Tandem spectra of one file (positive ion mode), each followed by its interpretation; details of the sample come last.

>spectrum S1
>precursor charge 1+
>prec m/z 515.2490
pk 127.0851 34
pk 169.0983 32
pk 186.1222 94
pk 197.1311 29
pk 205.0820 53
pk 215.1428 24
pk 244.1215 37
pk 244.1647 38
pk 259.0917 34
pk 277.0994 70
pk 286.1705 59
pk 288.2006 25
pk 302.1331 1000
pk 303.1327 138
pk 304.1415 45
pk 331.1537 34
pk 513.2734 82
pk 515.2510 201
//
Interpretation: Likely formula C21H34N6O9 ([M+H]+, ion C21H35N6O9+). (p = 0.90). It comes off at 66 s.
Peaks: 515.2510 C21H35N6O9+ (precursor) | 286.1705 C8H24N5O6+
Possible structures for C21H34N6O9 [M+H]+ (probability): 13% CC(C)C(NC(=O)C(N)CC(N)=O)C(=O)N1CCCC1C(=O)NCC(=O)NC(CCC(=O)O)C(=O)O (in silico) | 87% not listed

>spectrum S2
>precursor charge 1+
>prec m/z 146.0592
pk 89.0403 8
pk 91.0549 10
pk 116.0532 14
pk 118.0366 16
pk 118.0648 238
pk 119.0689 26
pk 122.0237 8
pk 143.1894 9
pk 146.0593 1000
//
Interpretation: Composition C9H8NO+; not identified further. (p = 1.00). It comes off at 66 s.
Peaks: 146.0593 C9H8NO+ (precursor) | 118.0648 C8H8N+ loss of CO | 91.0549 C7H7+ loss of C2HNO

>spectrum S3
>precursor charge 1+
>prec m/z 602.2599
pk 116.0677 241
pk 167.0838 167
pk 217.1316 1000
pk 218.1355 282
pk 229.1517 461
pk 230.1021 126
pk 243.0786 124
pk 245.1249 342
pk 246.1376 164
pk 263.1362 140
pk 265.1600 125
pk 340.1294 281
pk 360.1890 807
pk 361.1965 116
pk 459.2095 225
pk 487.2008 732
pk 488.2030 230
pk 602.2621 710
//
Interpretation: Likely formula C29H39N5O7S ([M+H]+, ion C29H40N5O7S+). Likely class: Polypeptides. (p = 0.90). It comes off at 206 s.
Peaks: 602.2621 C29H40N5O7S+ (precursor) | 246.1376 C9H20N5OS+ | 245.1249 C9H17N4O4+ | 229.1517 C11H21N2O3+
Possible structures for C29H39N5O7S [M+H]+ (probability): 15% CSCCC(NC(=O)C1CCC(=O)N1)C(=O)N1CCCC1C(=O)NC(Cc1ccccc1)C(=O)N1CCCC1C(=O)O (in silico) | 85% not listed

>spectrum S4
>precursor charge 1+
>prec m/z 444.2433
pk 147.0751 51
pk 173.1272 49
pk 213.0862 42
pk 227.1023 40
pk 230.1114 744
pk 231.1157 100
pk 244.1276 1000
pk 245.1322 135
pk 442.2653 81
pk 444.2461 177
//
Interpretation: Likely formula C19H33N5O7 ([M+H]+, ion C19H34N5O7+). (p = 0.96). It comes off at 57 s.
Peaks: 444.2461 C19H34N5O7+ (precursor) | 227.1023 C10H15N2O4+ | 213.0862 C9H13N2O4+ | 173.1272 C8H17N2O2+ | 147.0751 C5H11N2O3+
Possible structures for C19H33N5O7 [M+H]+ (probability): 9% CCC(C)C(NC(=O)C(N)CO)C(=O)N1CCCC1C(=O)NC(CCC(N)=O)C(=O)O (in silico) | 6% CC(C)CC(NC(=O)C(N)CO)C(=O)N1CCCC1C(=O)NC(CCC(N)=O)C(=O)O (in silico) | 85% not listed

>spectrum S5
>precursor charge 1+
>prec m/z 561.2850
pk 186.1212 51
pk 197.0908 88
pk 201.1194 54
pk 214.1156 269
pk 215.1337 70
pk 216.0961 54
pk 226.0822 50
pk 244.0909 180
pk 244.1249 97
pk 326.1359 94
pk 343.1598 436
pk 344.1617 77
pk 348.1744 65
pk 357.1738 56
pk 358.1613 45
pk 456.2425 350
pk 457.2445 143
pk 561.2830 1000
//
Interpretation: Likely formula C23H40N6O10 ([M+H]+, ion C23H41N6O10+). (p = 0.95). It comes off at 102 s.
Peaks: 561.2830 C23H41N6O10+ (precursor) | 456.2425 C20H34N5O7+ loss of C3H7NO3 | 326.1359 C14H20N3O6+ | 244.1249 C5H18N5O6+ | 226.0822 C9H12N3O4+ | 197.0908 C9H13N2O3+

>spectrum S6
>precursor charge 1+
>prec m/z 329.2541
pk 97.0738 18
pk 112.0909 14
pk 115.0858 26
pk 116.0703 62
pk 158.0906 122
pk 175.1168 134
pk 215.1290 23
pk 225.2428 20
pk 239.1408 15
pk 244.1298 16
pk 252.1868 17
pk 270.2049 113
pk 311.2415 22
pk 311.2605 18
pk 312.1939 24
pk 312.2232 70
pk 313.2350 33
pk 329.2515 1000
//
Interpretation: Likely formula C16H32N4O3 ([M+H]+, ion C16H33N4O3+). (p = 0.94). It comes off at 235 s.
Peaks: 329.2515 C16H33N4O3+ (precursor) | 311.2415 C16H31N4O2+ loss of H2O | 270.2049 C15H28NO3+ loss of CH5N3 | 175.1168 C6H15N4O2+ loss of C10H18O | 158.0906 C6H12N3O2+ loss of C10H21NO | 116.0703 C5H10NO2+ | 115.0858 C5H11N2O+

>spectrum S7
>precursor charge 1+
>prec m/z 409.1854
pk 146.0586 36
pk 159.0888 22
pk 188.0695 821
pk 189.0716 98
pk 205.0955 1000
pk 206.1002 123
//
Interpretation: Composition C22H25N4O4+; not identified further. Likely class: Indoles and derivatives. (p = 0.99). It comes off at 62 s.
Peaks: 205.0955 C11H13N2O2+ | 188.0695 C11H10NO2+

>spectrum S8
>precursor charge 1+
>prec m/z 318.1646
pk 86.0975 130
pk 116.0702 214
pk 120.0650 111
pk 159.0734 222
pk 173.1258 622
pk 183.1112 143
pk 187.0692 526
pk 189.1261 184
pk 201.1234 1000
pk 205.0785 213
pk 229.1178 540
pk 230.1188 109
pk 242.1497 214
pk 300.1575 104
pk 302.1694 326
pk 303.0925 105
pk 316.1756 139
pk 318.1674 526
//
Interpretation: Likely formula C13H23N3O6 ([M+H]+, ion C13H24N3O6+). (p = 0.96). It comes off at 48 s.
Peaks: 318.1674 C13H24N3O6+ (precursor) | 300.1575 C13H22N3O5+ loss of H2O | 242.1497 C11H20N3O3+ loss of C2H4O3 | 229.1178 C10H17N2O4+ loss of C3H7NO2 | 201.1234 C9H17N2O3+ loss of C4H7NO3 | 187.0692 C7H11N2O4+ loss of C6H13NO2 | 183.1112 C9H15N2O2+ loss of C4H9NO4 | 120.0650 C4H10NO3+ loss of C9H14N2O3 | 116.0702 C5H10NO2+ | 86.0975 C5H12N+

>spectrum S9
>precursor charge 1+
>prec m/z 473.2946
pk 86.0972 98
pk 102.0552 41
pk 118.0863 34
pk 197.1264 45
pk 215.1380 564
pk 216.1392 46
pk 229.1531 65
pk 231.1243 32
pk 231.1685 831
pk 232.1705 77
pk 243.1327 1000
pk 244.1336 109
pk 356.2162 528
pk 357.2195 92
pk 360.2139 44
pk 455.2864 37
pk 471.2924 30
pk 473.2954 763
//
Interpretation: Likely formula C22H40N4O7 ([M+H]+, ion C22H41N4O7+). (p = 0.91). It comes off at 170 s.
Peaks: 473.2954 C22H41N4O7+ (precursor) | 356.2162 C17H30N3O5+ loss of C5H11NO2 | 243.1327 C11H19N2O4+ | 231.1685 C11H23N2O3+ | 229.1531 C11H21N2O3+ | 215.1380 C10H19N2O3+ | 102.0552 C4H8NO2+ | 86.0972 C5H12N+

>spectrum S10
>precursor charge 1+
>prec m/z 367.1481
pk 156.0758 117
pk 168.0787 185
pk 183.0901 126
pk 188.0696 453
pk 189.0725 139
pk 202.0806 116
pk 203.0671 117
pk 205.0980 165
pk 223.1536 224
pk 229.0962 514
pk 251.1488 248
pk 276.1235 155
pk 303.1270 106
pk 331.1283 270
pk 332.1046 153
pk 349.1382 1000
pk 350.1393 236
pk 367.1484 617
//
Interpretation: Likely formula C17H22N2O7 ([M+H]+, ion C17H23N2O7+). (p = 0.94). It comes off at 74 s.
Peaks: 367.1484 C17H23N2O7+ (precursor) | 349.1382 C17H21N2O6+ loss of H2O | 331.1283 C17H19N2O5+ loss of 2 H2O | 276.1235 C15H18NO4+ loss of C2H5NO3 | 229.0962 C13H13N2O2+ loss of C4H10O5 | 205.0980 C11H13N2O2+ loss of C6H10O5 | 203.0671 C7H11N2O5+ loss of C10H12O2 | 188.0696 C11H10NO2+ loss of C6H13NO5 | 183.0901 C12H11N2+ loss of C5H12O7

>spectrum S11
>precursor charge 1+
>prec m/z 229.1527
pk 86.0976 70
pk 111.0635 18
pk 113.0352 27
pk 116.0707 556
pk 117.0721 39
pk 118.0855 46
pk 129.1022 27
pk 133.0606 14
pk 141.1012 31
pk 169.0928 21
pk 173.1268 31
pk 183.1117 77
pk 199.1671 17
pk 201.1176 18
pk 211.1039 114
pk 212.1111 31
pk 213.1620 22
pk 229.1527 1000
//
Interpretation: Likely formula C11H20N2O3 ([M+H]+, ion C11H21N2O3+). Likely class: Carboxylic acids and derivatives. (p = 0.90). It comes off at 93 s.
Peaks: 229.1527 C11H21N2O3+ (precursor) | 183.1117 C9H15N2O2+ loss of C2H6O | 173.1268 C8H17N2O2+ loss of C3H4O | 141.1012 C7H13N2O+ loss of C4H8O2 | 129.1022 C6H13N2O+ loss of C5H8O2 | 118.0855 C5H12NO2+ loss of C6H9NO | 116.0707 C5H10NO2+ loss of C6H11NO | 113.0352 C4H5N2O2+ loss of C7H16O | 86.0976 C5H12N+ loss of C6H9NO3
Possible structures for C11H20N2O3 [M+H]+ (probability): 30% Leucylproline, CC(C)CC(N)C(=O)N1CCCC1C(=O)O | 15% H-Ile-Pro-OH, CCC(C)C(N)C(=O)N1CCCC1C(=O)O | 55% not listed

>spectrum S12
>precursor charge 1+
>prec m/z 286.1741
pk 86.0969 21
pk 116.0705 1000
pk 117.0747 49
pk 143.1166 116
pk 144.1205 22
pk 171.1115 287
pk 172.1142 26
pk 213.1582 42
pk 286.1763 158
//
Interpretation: Likely formula C13H23N3O4 ([M+H]+, ion C13H24N3O4+). Likely class: Carboxylic acids and derivatives. (p = 0.97). It comes off at 47 s.
Peaks: 286.1763 C13H24N3O4+ (precursor) | 213.1582 C11H21N2O2+ loss of C2H3NO2 | 171.1115 C8H15N2O2+ loss of C5H9NO2 | 143.1166 C7H15N2O+ loss of C6H9NO3 | 116.0705 C5H10NO2+ loss of C8H14N2O2
Possible structures for C13H23N3O4 [M+H]+ (probability): 14% Gly-Leu-Pro, CC(C)CC(NC(=O)CN)C(=O)N1CCCC1C(=O)O | 9% Ala-Val-Pro, CC(N)C(=O)NC(C(=O)N1CCCC1C(=O)O)C(C)C | 6% Gly-Ile-Pro, CCC(C)C(NC(=O)CN)C(=O)N1CCCC1C(=O)O | 6% CC(C)CC(N)C(=O)NCC(=O)N1CCCC1C(=O)O | 3% Val-Ala-Pro, CC(NC(=O)C(N)C(C)C)C(=O)N1CCCC1C(=O)O | 62% not listed

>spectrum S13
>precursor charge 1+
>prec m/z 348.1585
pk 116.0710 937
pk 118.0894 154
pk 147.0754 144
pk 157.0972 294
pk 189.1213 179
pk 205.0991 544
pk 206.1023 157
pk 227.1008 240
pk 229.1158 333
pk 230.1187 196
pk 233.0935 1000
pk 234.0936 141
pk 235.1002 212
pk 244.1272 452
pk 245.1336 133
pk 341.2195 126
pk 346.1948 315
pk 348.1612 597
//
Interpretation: Likely formula C14H25N3O5S ([M+H]+, ion C14H26N3O5S+). Likely class: Carboxylic acids and derivatives. (p = 0.94). It comes off at 81 s.
Peaks: 348.1612 C14H26N3O5S+ (precursor) | 245.1336 C11H21N2O2S+ loss of C3H5NO3 | 244.1272 C10H18N3O4+ loss of C4H8OS | 234.0936 C13H16NOS+ loss of CH10N2O4 | 230.1187 C11H20NO2S+ loss of C3H6N2O3 | 229.1158 C10H17N2O4+ loss of C4H9NOS | 227.1008 C10H15N2O4+ loss of C4H11NOS | 189.1213 C8H17N2O3+ loss of C6H9NO2S | 157.0972 C7H13N2O2+ loss of C7H13NO3S | 147.0754 C5H11N2O3+ | 116.0710 C5H10NO2+
Possible structures for C14H25N3O5S [M+H]+ (probability): 43% Thr-Met-Pro, CSCCC(NC(=O)C(N)C(C)O)C(=O)N1CCCC1C(=O)O | 57% not listed

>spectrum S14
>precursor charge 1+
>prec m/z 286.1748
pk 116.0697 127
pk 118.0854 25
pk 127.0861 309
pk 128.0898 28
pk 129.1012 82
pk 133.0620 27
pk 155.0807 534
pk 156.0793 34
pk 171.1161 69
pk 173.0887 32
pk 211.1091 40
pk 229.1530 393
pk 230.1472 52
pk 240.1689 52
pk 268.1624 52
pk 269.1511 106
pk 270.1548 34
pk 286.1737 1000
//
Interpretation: Likely formula C13H23N3O4 ([M+H]+, ion C13H24N3O4+). Likely class: Polypeptides. (p = 0.94). It comes off at 85 s.
Peaks: 286.1737 C13H24N3O4+ (precursor) | 269.1511 C13H21N2O4+ loss of NH3 | 268.1624 C13H22N3O3+ loss of H2O | 240.1689 C12H22N3O2+ loss of CH2O2 | 230.1472 C10H20N3O3+ loss of C3H4O | 229.1530 C11H21N2O3+ loss of C2H3NO | 211.1091 C10H15N2O3+ loss of C3H9NO | 156.0793 C11H10N+ loss of C2H14N2O4 | 155.0807 C7H11N2O2+ loss of C6H13NO2 | 133.0620 C4H9N2O3+ loss of C9H15NO | 129.1012 C6H13N2O+ loss of C7H11NO3 | 127.0861 C6H11N2O+ loss of C7H13NO3 | 118.0854 C5H12NO2+ loss of C8H12N2O2 | 116.0697 C5H10NO2+ loss of C8H14N2O2
Possible structures for C13H23N3O4 [M+H]+ (probability): 20% Gly-Pro-Ile, CCC(C)C(NC(=O)C1CCCN1C(=O)CN)C(=O)O | 17% Gly-Pro-Leu, CC(C)CC(NC(=O)C1CCCN1C(=O)CN)C(=O)O | 63% not listed

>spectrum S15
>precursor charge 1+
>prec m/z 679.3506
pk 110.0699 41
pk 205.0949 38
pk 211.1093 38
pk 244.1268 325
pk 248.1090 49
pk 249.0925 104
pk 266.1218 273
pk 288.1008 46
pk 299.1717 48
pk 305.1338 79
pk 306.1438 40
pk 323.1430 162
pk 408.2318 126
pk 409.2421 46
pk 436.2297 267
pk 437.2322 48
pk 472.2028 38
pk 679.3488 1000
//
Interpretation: Likely formula C29H46N10O9 ([M+H]+, ion C29H47N10O9+). Likely class: Polypeptides. (p = 0.91). It comes off at 69 s.
Peaks: 679.3488 C29H47N10O9+ (precursor) | 110.0699 C5H8N3+
Possible structures for C29H46N10O9 [M+H]+ (probability): 46% CC(C)CC(NC(=O)CNC(=O)C(CCC(N)=O)NC(=O)C(N)Cc1cnc[nH]1)C(=O)N1CCCC1C(=O)NC(CCC(N)=O)C(=O)O | 5% CCC(C)C(NC(=O)CNC(=O)C(CCC(N)=O)NC(=O)C(N)Cc1cnc[nH]1)C(=O)N1CCCC1C(=O)NC(CCC(N)=O)C(=O)O (in silico) | 49% not listed

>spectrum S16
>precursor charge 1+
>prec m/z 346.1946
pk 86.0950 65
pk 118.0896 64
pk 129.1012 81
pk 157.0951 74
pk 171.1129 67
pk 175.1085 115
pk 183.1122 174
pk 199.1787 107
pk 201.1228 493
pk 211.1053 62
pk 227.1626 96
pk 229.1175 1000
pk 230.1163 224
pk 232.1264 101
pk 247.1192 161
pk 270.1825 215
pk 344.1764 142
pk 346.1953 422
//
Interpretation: Likely formula C15H27N3O6 ([M+H]+, ion C15H28N3O6+). (p = 0.94). It comes off at 109 s.
Peaks: 346.1953 C15H28N3O6+ (precursor) | 270.1825 C13H24N3O3+ loss of C2H4O3 | 247.1192 C11H19O6+ loss of C4H9N3 | 232.1264 C9H18N3O4+ loss of C6H10O2 | 230.1163 C14H16NO2+ loss of CH12N2O4 | 229.1175 C10H17N2O4+ loss of C5H11NO2 | 227.1626 C13H23O3+ loss of C2H5N3O3 | 201.1228 C9H17N2O3+ loss of C6H11NO3 | 199.1787 C11H23N2O+ loss of C4H5NO5 | 183.1122 C9H15N2O2+ loss of C6H13NO4 | 175.1085 C7H15N2O3+ loss of C8H13NO3 | 171.1129 C8H15N2O2+ loss of C7H13NO4 | 157.0951 C7H13N2O2+ loss of C8H15NO4 | 129.1012 C6H13N2O+ | 86.0950 C5H12N+
Possible structures for C15H27N3O6 [M+H]+ (probability): 5% Glu-Val-Val, CC(C)C(NC(=O)C(NC(=O)C(N)CCC(=O)O)C(C)C)C(=O)O | 5% Asp-Ile-Val, CCC(C)C(NC(=O)C(N)CC(=O)O)C(=O)NC(C(=O)O)C(C)C | 4% Val-Glu-Val, CC(C)C(N)C(=O)NC(CCC(=O)O)C(=O)NC(C(=O)O)C(C)C | 86% not listed

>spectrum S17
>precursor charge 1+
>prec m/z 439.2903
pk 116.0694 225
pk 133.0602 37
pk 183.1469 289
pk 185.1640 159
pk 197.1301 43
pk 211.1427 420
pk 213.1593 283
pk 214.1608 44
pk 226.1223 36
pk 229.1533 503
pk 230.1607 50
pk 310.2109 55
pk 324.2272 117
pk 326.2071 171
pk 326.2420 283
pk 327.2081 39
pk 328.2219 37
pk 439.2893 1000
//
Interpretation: Likely formula C22H38N4O5 ([M+H]+, ion C22H39N4O5+). Likely class: Polypeptides. (p = 0.91). It comes off at 180 s.
Peaks: 439.2893 C22H39N4O5+ (precursor) | 328.2219 C16H30N3O4+ loss of C6H9NO | 326.2420 C17H32N3O3+ loss of C5H7NO2 | 324.2272 C17H30N3O3+ loss of C5H9NO2 | 310.2109 C16H28N3O3+ loss of C6H11NO2 | 229.1533 C11H21N2O3+ | 226.1223 C15H16NO+ | 213.1593 C11H21N2O2+ | 211.1427 C11H19N2O2+ | 185.1640 C10H21N2O+ | 183.1469 C10H19N2O+ | 133.0602 C4H9N2O3+ | 116.0694 C5H10NO2+
Possible structures for C22H38N4O5 [M+H]+ (probability): 7% CCC(C)C(N)C(=O)N1CCCC1C(=O)NC(CC(C)C)C(=O)N1CCCC1C(=O)O (in silico) | 6% CC(C)CC(N)C(=O)N1CCCC1C(=O)NC(CC(C)C)C(=O)N1CCCC1C(=O)O (in silico) | 4% CCC(C)C(NC(=O)C1CCCN1C(=O)C(N)CC(C)C)C(=O)N1CCCC1C(=O)O (in silico) | 83% not listed

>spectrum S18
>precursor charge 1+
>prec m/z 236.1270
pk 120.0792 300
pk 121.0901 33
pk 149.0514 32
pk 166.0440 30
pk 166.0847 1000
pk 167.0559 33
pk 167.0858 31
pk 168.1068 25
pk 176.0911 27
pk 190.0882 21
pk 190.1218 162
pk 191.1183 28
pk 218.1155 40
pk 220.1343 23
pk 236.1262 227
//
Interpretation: Best ion formula, uncertain: C13H18NO3+. Likely class: Carboxylic acids and derivatives. (p = 0.81). It comes off at 207 s.
Peaks: 236.1262 C13H18NO3+ (precursor) | 190.1218 C12H16NO+ loss of CH2O2 | 166.0847 C9H12NO2+ loss of C4H6O | 120.0792 C8H10N+ loss of C5H8O3
Possible structures for C13H17NO3 [M+H]+ (probability): 29% 2-(2-methylpropanoylamino)-3-phenylpropanoic acid, CC(C)C(=O)NC(Cc1ccccc1)C(=O)O | 16% Phe-C4:0, CCCC(=O)NC(Cc1ccccc1)C(=O)O | 55% not listed

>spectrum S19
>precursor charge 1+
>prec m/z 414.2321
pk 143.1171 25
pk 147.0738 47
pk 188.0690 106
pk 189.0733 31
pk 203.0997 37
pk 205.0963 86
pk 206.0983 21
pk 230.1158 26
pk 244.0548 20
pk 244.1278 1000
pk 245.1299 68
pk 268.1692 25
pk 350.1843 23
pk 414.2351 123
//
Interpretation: Likely formula C18H31N5O6 ([M+H]+, ion C18H32N5O6+). Likely class: Polypeptides. (p = 0.96). It comes off at 69 s.
Peaks: 414.2351 C18H32N5O6+ (precursor) | 244.1278 C10H18N3O4+ loss of C8H14N2O2 | 205.0963 C11H13N2O2+
Possible structures for C18H31N5O6 [M+H]+ (probability): 6% CC(N)C(=O)NC(C(=O)N1CCCC1C(=O)NC(CCC(N)=O)C(=O)O)C(C)C (in silico) | 6% CCC(C)C(NC(=O)CN)C(=O)N1CCCC1C(=O)NC(CCC(N)=O)C(=O)O (in silico) | 4% CC(C)CC(NC(=O)CN)C(=O)N1CCCC1C(=O)NC(CCC(N)=O)C(=O)O (in silico) | 84% not listed

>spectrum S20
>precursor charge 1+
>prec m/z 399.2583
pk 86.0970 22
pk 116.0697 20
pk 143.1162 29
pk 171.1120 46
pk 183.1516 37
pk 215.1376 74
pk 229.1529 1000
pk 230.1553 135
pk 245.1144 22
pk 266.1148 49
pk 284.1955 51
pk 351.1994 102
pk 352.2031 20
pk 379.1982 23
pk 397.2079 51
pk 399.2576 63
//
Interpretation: Likely formula C19H34N4O5 ([M+H]+, ion C19H35N4O5+). (p = 0.98). It comes off at 146 s.
Peaks: 399.2576 C19H35N4O5+ (precursor) | 351.1994 C17H27N4O4+ loss of C2H8O | 284.1955 C14H26N3O3+ loss of C5H9NO2 | 229.1529 C11H21N2O3+ loss of C8H14N2O2 | 215.1376 C10H19N2O3+ loss of C9H16N2O2 | 171.1120 C8H15N2O2+
Possible structures for C19H34N4O5 [M+H]+ (probability): 10% CCC(C)C(NC(=O)C1CCCN1C(=O)C(NC(=O)C(C)N)C(C)C)C(=O)O | 90% not listed

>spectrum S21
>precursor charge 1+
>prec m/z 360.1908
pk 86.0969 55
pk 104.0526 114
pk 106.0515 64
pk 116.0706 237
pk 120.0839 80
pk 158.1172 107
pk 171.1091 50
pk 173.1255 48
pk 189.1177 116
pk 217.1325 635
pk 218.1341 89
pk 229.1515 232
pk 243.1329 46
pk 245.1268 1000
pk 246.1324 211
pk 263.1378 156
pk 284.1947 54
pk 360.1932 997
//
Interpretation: Likely formula C19H25N3O4 ([M+H]+, ion C19H26N3O4+). (p = 0.94). It comes off at 141 s.
Peaks: 360.1932 C19H26N3O4+ (precursor) | 263.1378 C14H19N2O3+ loss of C5H7NO | 245.1268 C14H17N2O2+ loss of C5H9NO2 | 243.1329 C11H19N2O4+ loss of C8H7N | 217.1325 C13H17N2O+ loss of C6H9NO3 | 158.1172 C8H16NO2+ | 116.0706 C5H10NO2+ | 106.0515 C3H8NO3+ | 86.0969 C5H12N+
Possible structures for C19H25N3O4 [M+H]+ (probability): 53% Pro-Phe-Pro, O=C(NC(Cc1ccccc1)C(=O)N1CCCC1C(=O)O)C1CCCN1 | 10% Phe-Pro-Pro, NC(Cc1ccccc1)C(=O)N1CCCC1C(=O)N1CCCC1C(=O)O | 37% not listed

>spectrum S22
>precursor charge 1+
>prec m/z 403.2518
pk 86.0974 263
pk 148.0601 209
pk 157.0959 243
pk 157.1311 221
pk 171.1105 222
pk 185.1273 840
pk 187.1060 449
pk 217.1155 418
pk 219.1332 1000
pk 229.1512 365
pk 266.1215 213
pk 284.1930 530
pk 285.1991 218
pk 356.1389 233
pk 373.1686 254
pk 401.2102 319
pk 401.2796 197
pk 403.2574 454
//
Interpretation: Likely formula C18H34N4O6 ([M+H]+, ion C18H35N4O6+). Likely class: Polypeptides. (p = 0.93). It comes off at 115 s.
Peaks: 403.2574 C18H35N4O6+ (precursor) | 219.1332 C9H19N2O4+ loss of C9H16N2O2 | 217.1155 C9H17N2O4+ loss of C9H18N2O2 | 187.1060 C8H15N2O3+ | 185.1273 C9H17N2O2+ | 157.0959 C7H13N2O2+ | 148.0601 C5H10NO4+ | 86.0974 C5H12N+

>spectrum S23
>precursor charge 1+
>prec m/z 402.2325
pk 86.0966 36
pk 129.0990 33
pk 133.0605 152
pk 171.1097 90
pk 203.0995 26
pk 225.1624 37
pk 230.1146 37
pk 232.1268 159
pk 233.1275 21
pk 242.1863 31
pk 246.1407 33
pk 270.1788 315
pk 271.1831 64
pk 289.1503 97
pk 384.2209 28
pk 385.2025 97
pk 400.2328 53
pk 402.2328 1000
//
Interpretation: Likely formula C17H31N5O6 ([M+H]+, ion C17H32N5O6+). Likely class: Polypeptides. (p = 0.96). It comes off at 93 s.
Peaks: 402.2328 C17H32N5O6+ (precursor) | 384.2209 C17H30N5O5+ loss of H2O | 289.1503 C11H21N4O5+ loss of C6H11NO | 242.1863 C12H24N3O2+ loss of C5H8N2O4 | 232.1268 C9H18N3O4+ loss of C8H14N2O2 | 133.0605 C4H9N2O3+ | 86.0966 C5H12N+
Possible structures for C17H31N5O6 [M+H]+ (probability): 7% CCC(C)C(N)C(=O)NCC(=O)NC(C(=O)NC(CC(N)=O)C(=O)O)C(C)C (in silico) | 5% CC(C)CC(N)C(=O)NCC(=O)NC(C(=O)NC(CC(N)=O)C(=O)O)C(C)C (in silico) | 88% not listed

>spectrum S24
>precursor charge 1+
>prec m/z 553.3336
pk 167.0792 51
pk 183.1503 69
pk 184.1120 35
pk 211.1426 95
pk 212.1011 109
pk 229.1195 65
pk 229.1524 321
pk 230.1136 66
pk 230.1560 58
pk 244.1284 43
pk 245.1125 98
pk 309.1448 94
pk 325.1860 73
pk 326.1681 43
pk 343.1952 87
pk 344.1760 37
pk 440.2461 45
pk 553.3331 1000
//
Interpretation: Likely formula C26H44N6O7 ([M+H]+, ion C26H45N6O7+). (p = 0.94). It comes off at 163 s.
Peaks: 553.3331 C26H45N6O7+ (precursor) | 440.2461 C20H34N5O6+ loss of C6H11NO | 309.1448 C15H21N2O5+ | 244.1284 C10H18N3O4+ | 230.1136 C9H16N3O4+ | 229.1524 C11H21N2O3+ | 211.1426 C11H19N2O2+ | 184.1120 C13H14N+ | 183.1503 C10H19N2O+

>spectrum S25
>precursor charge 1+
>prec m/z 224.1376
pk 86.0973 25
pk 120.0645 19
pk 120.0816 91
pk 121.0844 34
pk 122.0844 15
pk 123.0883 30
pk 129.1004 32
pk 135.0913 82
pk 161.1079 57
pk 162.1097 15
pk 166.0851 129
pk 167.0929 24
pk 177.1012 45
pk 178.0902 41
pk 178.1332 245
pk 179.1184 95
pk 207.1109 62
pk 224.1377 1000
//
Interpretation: Likely formula C11H17N3O2 ([M+H]+, ion C11H18N3O2+). Likely class: Carboxylic acids and derivatives. (p = 0.73). It comes off at 53 s.
Peaks: 224.1377 C11H18N3O2+ (precursor) | 207.1109 C11H15N2O2+ loss of NH3 | 179.1184 C10H15N2O+ loss of CH3NO | 178.1332 C10H16N3+ loss of CH2O2 | 177.1012 C10H13N2O+ loss of CH5NO | 166.0851 C9H12NO2+ loss of C2H6N2 | 161.1079 C10H13N2+ loss of CH5NO2 | 135.0913 C8H11N2+ loss of C3H7NO2 | 129.1004 C6H13N2O+ loss of C5H5NO | 120.0816 C8H10N+ loss of C3H8N2O2 | 86.0973 C5H12N+ loss of C6H6N2O2

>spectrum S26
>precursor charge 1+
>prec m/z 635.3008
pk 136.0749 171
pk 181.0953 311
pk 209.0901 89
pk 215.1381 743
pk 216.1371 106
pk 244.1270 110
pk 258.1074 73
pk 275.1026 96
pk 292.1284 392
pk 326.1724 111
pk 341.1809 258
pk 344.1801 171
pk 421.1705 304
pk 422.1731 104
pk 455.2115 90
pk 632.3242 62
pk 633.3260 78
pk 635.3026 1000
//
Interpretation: Likely formula C29H42N6O10 ([M+H]+, ion C29H43N6O10+). Likely class: Carboxylic acids and derivatives. (p = 0.93). It comes off at 131 s.
Peaks: 635.3026 C29H43N6O10+ (precursor) | 292.1284 C14H18N3O4+ | 258.1074 C10H16N3O5+ | 216.1371 C14H18NO+ | 215.1381 C10H19N2O3+ | 136.0749 C8H10NO+
Possible structures for C29H42N6O10 [M+H]+ (probability): 21% CC(C)C(NC(=O)C1CCCN1C(=O)C(CCC(=O)O)NC(=O)C(CCC(N)=O)NC(=O)C(N)Cc1ccc(O)cc1)C(=O)O (in silico) | 79% not listed

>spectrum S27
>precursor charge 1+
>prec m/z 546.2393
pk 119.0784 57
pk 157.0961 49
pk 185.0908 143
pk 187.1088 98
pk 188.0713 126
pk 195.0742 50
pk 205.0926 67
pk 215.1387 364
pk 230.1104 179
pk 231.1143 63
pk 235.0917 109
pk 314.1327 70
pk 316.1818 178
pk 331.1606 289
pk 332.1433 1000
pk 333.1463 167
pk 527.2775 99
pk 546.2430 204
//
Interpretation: Likely formula C22H35N5O11 ([M+H]+, ion C22H36N5O11+). Likely class: Polypeptides. (p = 0.95). It comes off at 70 s.
Peaks: 546.2430 C22H36N5O11+ (precursor) | 235.0917 C8H15N2O6+ | 215.1387 C10H19N2O3+ | 205.0926 C6H13N4O4+ | 188.0713 C11H10NO2+ | 187.1088 C8H15N2O3+ | 185.0908 C8H13N2O3+ | 157.0961 C7H13N2O2+
Possible structures for C22H35N5O11 [M+H]+ (probability): 11% CC(C)C(NC(=O)C(N)CC(=O)O)C(=O)N1CCCC1C(=O)NC(CO)C(=O)NC(CCC(=O)O)C(=O)O (in silico) | 4% CC(C)C(N)C(=O)NC(CC(=O)O)C(=O)N1CCCC1C(=O)NC(CO)C(=O)NC(CCC(=O)O)C(=O)O (in silico) | 85% not listed

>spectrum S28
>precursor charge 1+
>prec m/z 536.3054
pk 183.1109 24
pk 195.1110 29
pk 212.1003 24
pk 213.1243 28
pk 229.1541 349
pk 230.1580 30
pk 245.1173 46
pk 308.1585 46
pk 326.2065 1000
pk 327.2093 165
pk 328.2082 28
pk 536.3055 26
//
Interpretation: Likely formula C26H41N5O7 ([M+H]+, ion C26H42N5O7+). (p = 0.98). It comes off at 209 s.
Peaks: 536.3055 C26H42N5O7+ (precursor) | 245.1173 C15H17O3+ | 229.1541 C11H21N2O3+
Possible structures for C26H41N5O7 [M+H]+ (probability): 10% CCC(C)C(NC(=O)C1CCCN1C(=O)C1CCCN1C(=O)C(NC(=O)C1CCC(=O)N1)C(C)C)C(=O)O (in silico) | 6% CC(C)CC(NC(=O)C1CCCN1C(=O)C1CCCN1C(=O)C(NC(=O)C1CCC(=O)N1)C(C)C)C(=O)O (in silico) | 84% not listed

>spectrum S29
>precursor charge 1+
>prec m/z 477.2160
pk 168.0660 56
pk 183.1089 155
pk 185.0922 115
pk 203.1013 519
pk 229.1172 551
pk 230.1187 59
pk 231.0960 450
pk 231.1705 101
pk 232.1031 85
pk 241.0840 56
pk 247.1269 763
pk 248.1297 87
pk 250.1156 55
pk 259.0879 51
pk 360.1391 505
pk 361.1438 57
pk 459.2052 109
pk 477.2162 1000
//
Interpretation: Likely formula C19H32N4O10 ([M+H]+, ion C19H33N4O10+). (p = 0.93). It comes off at 53 s.
Peaks: 477.2162 C19H33N4O10+ (precursor) | 459.2052 C19H31N4O9+ loss of H2O | 360.1391 C14H22N3O8+ loss of C5H11NO2 | 247.1269 C10H19N2O5+ | 231.1705 C11H23N2O3+ | 231.0960 C9H15N2O5+ | 229.1172 C10H17N2O4+ | 203.1013 C8H15N2O4+ | 185.0922 C8H13N2O3+ | 183.1089 C4H15N4O4+ | 168.0660 C8H10NO3+
Possible structures for C19H32N4O10 [M+H]+ (probability): 13% CC(C)C(NC(=O)C(CCC(=O)O)NC(=O)C(CCC(=O)O)NC(=O)C(N)C(C)O)C(=O)O (in silico) | 87% not listed

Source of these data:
Organism: Staphylococcus warneri
Instrument: maXis
Preparation in this study: Cultures in Tryptic Soy Broth, freeze-thawed to lyse cells, supernatant cleaned with Phree phospholipid removal plate using methanol, dried, resuspended in methanol with internal standard; LC-MS/MS on maXis qTOF.
Study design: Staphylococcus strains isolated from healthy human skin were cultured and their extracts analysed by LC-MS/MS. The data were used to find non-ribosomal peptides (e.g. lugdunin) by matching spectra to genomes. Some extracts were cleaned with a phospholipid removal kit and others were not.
Sample metadata: extract: methanol; material: bacterial culture supernatant extract; setting: healthy human skin isolate; medium: Tryptic Soy Broth
Title: Staphylococcus healthy skin isolates
